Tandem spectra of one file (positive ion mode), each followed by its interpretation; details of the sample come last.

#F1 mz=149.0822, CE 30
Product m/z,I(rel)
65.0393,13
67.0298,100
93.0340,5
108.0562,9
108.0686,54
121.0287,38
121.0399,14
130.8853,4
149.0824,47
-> Assigned ions: 67.0298 C3H3N2+, 65.0393 C5H5+. The ion is C7H9N4+. (p = 0.98). tR 23.3 min.
Chance of each structure for C7H8N4 [M+H]+: (2,6-dimethylpyrimidin-4-yl)cyanamide, Cc1cc(NC#N)nc(C)n1 (0.40) | 5,7-dimethyl-[1,2,4]triazolo[1,5-a]pyrimidine, Cc1cc(C)n2ncnc2n1 (0.08) | (4,6-Dimethylpyrimidin-2-yl)cyanamide, Cc1cc(C)nc(NC#N)n1 (0.06) | something else (0.46)

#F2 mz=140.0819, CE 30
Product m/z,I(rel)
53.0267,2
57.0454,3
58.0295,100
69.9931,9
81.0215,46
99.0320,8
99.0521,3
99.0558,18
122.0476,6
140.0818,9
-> The ion is C6H10N3O+. (p = 0.99). tR 24.3 min.
Chance of each structure for C6H9N3O [M+H]+: 2-methoxy-4,6-dimethyl-1,3,5-triazine, COc1nc(C)nc(C)n1 (0.11) | something else (0.89)

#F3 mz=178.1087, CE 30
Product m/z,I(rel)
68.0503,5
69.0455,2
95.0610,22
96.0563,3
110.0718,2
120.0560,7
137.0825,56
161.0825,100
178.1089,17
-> Fragments: 161.0825 C8H9N4+, 137.0825 C6H9N4+. The ion is C8H12N5+. (p = 1.00). tR 23.7 min.

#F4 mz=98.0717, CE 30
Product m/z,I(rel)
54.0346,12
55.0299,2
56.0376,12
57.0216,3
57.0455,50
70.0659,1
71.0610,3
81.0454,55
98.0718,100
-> Main product ions: 81.0454 C4H5N2+, 71.0610 C3H7N2+, 57.0455 C2H5N2+, 54.0346 C3H4N+. The ion is C4H8N3+. (p = 1.00). tR 24.5 min.

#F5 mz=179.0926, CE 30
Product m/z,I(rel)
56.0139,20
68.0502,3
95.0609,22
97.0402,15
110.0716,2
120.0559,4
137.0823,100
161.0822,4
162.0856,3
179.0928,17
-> Fragments: 137.0823 C6H9N4+, 97.0402 C4H5N2O+, 95.0609 C5H7N2+, 56.0139 C2H2NO+. The ion is C8H11N4O+. (p = 1.00). tR 24.9 min.

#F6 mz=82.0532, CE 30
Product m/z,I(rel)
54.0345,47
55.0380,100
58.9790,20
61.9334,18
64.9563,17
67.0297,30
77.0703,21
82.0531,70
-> Not annotated. tR 23.6 min.

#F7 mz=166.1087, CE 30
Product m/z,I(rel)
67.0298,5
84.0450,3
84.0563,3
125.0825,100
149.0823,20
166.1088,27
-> Main product ions: 149.0823 C7H9N4+, 125.0825 C5H9N4+, 67.0298 C3H3N2+. The ion is C7H12N5+. (p = 1.00). tR 24.5 min.

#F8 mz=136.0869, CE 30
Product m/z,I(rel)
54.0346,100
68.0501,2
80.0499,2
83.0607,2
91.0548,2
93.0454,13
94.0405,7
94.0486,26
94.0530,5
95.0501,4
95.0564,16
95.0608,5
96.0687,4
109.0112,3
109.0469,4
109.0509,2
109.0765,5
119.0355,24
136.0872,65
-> Peaks explained: 109.0765 C6H9N2+, 94.0405 C4H4N3+, 93.0454 C5H5N2+, 54.0346 C3H4N+. The ion is C7H10N3+. (p = 1.00). tR 24.6 min.
Chance of each structure for C7H9N3 [M+H]+: 3-(2-Methyl-1H-imidazol-1-yl)propanenitrile, Cc1nccn1CCC#N (0.11) | something else (0.89)

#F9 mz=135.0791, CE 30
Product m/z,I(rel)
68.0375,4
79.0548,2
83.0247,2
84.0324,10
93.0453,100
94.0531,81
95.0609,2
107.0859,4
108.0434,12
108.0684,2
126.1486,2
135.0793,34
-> No annotation. tR 24.1 min.

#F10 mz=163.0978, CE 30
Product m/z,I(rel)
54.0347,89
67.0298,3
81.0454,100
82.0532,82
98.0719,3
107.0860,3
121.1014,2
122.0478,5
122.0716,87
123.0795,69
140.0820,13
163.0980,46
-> Assigned ions: 122.0716 C6H8N3+, 81.0454 C4H5N2+, 54.0347 C3H4N+. The ion is C8H11N4+. (p = 1.00). tR 24.2 min.

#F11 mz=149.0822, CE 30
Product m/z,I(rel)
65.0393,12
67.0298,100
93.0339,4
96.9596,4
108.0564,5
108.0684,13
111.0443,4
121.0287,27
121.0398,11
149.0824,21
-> Fragments: 108.0564 C5H6N3+, 67.0298 C3H3N2+, 65.0393 C5H5+. The ion is C7H9N4+. (p = 0.98). tR 23.9 min.
Chance of each structure for C7H8N4 [M+H]+: (2,6-dimethylpyrimidin-4-yl)cyanamide, Cc1cc(NC#N)nc(C)n1 (0.40) | 5,7-dimethyl-[1,2,4]triazolo[1,5-a]pyrimidine, Cc1cc(C)n2ncnc2n1 (0.08) | (4,6-Dimethylpyrimidin-2-yl)cyanamide, Cc1cc(C)nc(NC#N)n1 (0.06) | something else (0.46)

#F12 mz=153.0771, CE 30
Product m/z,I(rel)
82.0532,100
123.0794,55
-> Likely formula C6H8N4O ([M+H]+, ion C6H9N4O+). (p = 0.83). tR 23.7 min.
Chance of each structure for C6H8N4O [M+H]+: 2-methyl-5-(nitrosomethyl)pyrimidin-4-amine, Cc1ncc(CN=O)c(N)n1 (0.08) | N-(2,6-dimethylpyrimidin-4-yl)nitrous amide, Cc1cc(NN=O)nc(C)n1 (0.04) | something else (0.88)

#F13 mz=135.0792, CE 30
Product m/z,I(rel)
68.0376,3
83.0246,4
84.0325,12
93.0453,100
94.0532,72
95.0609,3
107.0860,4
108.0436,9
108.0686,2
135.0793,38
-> No confident match or formula. tR 23.5 min.

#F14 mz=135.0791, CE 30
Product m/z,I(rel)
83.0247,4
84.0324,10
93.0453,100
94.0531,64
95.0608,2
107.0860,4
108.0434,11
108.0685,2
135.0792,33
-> No annotation. tR 24.0 min.

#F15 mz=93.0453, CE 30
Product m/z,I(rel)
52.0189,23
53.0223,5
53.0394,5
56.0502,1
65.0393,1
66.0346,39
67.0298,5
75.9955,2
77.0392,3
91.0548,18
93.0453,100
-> The ion is C5H5N2+. (p = 0.91). tR 23.9 min.

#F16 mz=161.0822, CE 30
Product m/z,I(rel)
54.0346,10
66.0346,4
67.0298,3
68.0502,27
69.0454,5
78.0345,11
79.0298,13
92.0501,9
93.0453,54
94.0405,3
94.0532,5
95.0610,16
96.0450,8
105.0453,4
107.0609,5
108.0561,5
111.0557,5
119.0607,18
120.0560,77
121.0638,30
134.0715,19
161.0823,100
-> Fragments: 134.0715 C7H8N3+, 120.0560 C6H6N3+, 119.0607 C7H7N2+, 95.0610 C5H7N2+, 93.0453 C5H5N2+, 68.0502 C4H6N+. The ion is C8H9N4+. (p = 1.00). tR 23.9 min.

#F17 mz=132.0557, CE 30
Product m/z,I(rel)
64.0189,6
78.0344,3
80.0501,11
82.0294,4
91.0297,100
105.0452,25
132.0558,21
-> Assigned ions: 105.0452 C6H5N2+, 91.0297 C5H3N2+, 64.0189 C4H2N+. The ion is C7H6N3+. (p = 1.00). tR 24.8 min.

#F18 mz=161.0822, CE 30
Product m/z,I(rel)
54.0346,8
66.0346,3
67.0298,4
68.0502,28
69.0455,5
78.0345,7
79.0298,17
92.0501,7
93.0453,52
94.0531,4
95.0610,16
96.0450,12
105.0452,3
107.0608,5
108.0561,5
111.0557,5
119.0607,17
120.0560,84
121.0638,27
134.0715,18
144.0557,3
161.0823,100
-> Assigned ions: 134.0715 C7H8N3+, 120.0560 C6H6N3+, 93.0453 C5H5N2+, 68.0502 C4H6N+. The ion is C8H9N4+. (p = 1.00). tR 23.4 min.

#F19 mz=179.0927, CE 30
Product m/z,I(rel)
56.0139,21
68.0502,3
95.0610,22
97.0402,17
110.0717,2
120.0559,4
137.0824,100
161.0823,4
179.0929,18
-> Assigned ions: 161.0823 C8H9N4+, 137.0824 C6H9N4+, 97.0402 C4H5N2O+, 95.0610 C5H7N2+, 56.0139 C2H2NO+. The ion is C8H11N4O+. (p = 1.00). tR 23.3 min.

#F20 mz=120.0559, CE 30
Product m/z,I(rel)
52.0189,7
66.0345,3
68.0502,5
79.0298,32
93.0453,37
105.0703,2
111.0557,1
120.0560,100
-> The ion is C6H6N3+. (p = 1.00). tR 24.0 min.

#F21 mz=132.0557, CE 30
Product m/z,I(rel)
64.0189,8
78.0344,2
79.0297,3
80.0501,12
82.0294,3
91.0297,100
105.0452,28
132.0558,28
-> Fragments: 105.0452 C6H5N2+, 91.0297 C5H3N2+. The ion is C7H6N3+. (p = 1.00). tR 23.8 min.

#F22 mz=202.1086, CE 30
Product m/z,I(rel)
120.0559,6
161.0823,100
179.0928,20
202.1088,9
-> Assigned ions: 161.0823 C8H9N4+, 120.0559 C6H6N3+. The ion is C10H12N5+. (p = 1.00). tR 24.4 min.

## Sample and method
Species: Mus musculus
MS platform: Thermo Q Exactive HF-X Orbitrap
Study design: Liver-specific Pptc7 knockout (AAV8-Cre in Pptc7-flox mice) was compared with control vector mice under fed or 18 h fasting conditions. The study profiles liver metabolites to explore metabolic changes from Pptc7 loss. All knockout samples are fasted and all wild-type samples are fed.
Method: HILIC positive mode
Genotype: wild type
Extract: acetonitrile/methanol/water 4/4/2
Material: Liver
Treatment: fed (control)
Data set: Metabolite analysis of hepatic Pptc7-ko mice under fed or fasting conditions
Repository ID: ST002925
